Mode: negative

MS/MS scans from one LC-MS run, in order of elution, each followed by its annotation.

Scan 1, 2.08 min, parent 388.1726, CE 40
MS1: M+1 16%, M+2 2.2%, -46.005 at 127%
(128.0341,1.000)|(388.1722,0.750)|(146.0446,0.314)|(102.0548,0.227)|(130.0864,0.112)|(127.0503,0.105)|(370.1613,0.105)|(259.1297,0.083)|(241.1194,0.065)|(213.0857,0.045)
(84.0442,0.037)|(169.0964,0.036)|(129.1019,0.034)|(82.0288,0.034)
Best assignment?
The ion is C16H26N3O8-. (p = 1.00)

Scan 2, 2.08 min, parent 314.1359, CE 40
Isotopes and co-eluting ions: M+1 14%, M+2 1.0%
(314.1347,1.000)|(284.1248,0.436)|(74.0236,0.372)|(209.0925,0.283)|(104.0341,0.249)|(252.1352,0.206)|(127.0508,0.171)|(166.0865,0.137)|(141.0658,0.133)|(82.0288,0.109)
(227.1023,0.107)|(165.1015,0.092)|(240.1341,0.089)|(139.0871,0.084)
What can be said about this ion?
Ion C13H20N3O6-, likely [M-H]- of C13H21N3O6; structure open. (p = 0.96).
Chance of each structure for C13H21N3O6 [M-H]-: CC(C)C(NC(=O)C1CCC(=O)N1)C(=O)NC(CO)C(=O)O (in silico) 17%; not listed 83%

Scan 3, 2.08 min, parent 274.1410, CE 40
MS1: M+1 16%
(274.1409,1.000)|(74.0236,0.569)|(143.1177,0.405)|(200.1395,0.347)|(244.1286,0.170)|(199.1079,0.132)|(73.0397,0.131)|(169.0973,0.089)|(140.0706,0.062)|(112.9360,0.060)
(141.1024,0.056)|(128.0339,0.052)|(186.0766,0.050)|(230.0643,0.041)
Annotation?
The ion is C11H20N3O5-. Class: Carboxylic acids and derivatives. (p = 1.00)

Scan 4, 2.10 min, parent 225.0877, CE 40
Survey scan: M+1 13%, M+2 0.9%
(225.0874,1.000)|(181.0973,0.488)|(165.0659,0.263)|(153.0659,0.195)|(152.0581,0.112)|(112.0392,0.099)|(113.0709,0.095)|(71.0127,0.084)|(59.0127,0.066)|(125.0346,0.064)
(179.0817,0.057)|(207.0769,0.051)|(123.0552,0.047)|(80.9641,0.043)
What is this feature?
The ion is C10H13N2O4-. Class: Carboxylic acids and derivatives. (p = 1.00)

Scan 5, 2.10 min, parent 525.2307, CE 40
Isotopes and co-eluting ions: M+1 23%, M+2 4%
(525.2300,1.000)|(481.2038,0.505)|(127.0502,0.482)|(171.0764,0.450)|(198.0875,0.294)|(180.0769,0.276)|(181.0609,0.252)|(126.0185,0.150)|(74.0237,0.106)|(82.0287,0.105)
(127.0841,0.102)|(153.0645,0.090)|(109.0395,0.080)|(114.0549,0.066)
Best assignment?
Ion C22H33N6O9-, likely [M-H]- of C22H34N6O9; structure open. Class: Polypeptides. (p = 0.92)

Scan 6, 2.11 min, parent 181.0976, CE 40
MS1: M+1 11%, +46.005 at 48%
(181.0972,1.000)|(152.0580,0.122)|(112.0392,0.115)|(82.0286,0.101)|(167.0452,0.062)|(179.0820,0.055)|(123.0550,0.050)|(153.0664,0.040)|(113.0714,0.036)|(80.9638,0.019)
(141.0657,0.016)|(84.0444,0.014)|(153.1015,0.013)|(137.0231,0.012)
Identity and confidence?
Ion formula probably C9H13N2O2-. (p = 0.81)

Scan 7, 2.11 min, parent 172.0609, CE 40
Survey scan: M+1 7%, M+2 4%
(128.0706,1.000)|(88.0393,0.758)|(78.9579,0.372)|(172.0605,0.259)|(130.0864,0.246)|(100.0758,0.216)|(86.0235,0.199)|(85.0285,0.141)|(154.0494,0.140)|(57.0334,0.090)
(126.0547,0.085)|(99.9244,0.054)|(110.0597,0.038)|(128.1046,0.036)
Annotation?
The ion is C7H10NO4-. (p = 0.97)

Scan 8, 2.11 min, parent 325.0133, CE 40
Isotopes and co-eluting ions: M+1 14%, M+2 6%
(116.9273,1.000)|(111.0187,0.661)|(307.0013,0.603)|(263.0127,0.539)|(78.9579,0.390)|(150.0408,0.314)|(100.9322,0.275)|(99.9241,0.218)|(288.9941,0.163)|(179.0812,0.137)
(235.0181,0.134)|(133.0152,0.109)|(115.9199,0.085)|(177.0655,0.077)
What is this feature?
No confident match or formula.

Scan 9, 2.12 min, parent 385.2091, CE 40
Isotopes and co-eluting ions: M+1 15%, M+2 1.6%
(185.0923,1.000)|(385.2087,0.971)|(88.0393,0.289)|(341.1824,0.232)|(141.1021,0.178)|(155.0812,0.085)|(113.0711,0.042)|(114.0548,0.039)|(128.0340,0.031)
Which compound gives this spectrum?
Ion C17H29N4O6-, likely [M-H]- of C17H30N4O6; structure open. (p = 0.97).
Chance of each structure for C17H30N4O6 [M-H]-: CC(NC(=O)C1CCCN1C(=O)C(NC(=O)C(N)C(C)C)C(C)O)C(=O)O (in silico) 14%; CC(NC(=O)C1CCCN1C(=O)C(NC(=O)C(N)C(C)O)C(C)C)C(=O)O (in silico) 5%; not listed 81%

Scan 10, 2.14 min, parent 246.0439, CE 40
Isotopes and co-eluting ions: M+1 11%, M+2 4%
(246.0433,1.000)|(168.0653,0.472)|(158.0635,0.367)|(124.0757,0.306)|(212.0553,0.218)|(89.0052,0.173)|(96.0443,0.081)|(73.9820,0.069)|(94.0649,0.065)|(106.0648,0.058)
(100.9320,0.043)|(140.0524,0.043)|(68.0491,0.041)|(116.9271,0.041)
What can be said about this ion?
Ion C9H12NO5S-, likely [M-H]- of C9H13NO5S; structure open. (p = 0.98)

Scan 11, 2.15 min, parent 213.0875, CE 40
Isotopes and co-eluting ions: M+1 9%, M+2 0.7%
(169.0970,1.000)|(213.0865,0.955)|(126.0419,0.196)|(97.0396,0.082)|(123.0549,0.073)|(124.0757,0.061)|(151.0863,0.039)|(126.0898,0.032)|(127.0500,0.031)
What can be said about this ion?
The ion is C9H13N2O4-. (p = 1.00)

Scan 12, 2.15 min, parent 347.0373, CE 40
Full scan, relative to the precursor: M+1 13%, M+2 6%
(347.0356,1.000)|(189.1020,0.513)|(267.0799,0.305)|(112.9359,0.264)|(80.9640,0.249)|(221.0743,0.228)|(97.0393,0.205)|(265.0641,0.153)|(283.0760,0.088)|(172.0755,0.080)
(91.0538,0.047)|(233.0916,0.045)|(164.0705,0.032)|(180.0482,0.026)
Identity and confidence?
Ion C12H15N2O6S2-, likely [M-H]- of C12H16N2O6S2; structure open. Class: Carboxylic acids and derivatives. (p = 0.99)
